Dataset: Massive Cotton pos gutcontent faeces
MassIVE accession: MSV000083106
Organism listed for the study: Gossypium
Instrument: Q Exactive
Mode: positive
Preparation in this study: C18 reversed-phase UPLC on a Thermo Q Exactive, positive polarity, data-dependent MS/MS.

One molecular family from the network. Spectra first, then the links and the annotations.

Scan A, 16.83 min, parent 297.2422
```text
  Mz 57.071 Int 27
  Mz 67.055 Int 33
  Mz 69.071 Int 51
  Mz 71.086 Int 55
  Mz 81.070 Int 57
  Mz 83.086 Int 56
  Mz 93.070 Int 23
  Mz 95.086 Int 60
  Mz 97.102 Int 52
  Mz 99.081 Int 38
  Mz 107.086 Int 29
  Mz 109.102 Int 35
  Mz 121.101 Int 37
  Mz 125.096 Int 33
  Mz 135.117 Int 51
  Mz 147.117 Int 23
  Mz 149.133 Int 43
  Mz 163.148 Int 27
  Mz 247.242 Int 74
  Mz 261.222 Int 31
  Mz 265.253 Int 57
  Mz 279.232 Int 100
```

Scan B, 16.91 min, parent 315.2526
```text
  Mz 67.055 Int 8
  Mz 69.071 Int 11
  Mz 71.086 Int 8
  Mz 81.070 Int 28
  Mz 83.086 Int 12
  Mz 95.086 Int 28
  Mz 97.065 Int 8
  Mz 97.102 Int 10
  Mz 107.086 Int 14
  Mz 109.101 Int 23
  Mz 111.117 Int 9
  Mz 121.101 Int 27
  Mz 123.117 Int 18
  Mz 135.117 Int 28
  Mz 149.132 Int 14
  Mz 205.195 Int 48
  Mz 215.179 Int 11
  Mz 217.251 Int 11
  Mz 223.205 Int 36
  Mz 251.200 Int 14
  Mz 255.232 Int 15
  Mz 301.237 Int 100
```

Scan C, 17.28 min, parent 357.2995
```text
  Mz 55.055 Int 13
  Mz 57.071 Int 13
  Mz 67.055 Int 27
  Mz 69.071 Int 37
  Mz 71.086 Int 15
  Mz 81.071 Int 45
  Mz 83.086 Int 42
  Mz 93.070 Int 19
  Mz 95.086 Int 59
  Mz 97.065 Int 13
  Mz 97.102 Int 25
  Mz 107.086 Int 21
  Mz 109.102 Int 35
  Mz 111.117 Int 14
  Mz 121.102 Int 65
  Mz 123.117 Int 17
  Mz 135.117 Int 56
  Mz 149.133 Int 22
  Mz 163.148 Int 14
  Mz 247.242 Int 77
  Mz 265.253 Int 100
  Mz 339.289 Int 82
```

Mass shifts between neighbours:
C = A +C3H8O (60.057)
C = B +C3H6 (42.047)

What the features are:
C: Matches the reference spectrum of MG 18:1: C21H40O4, ion [M+H]+.
A: Ion formula C18H33O3+; adduct and structure open.
B: C18H35O4+; most likely C18H34O4 as [M+H]+. No structure assigned.
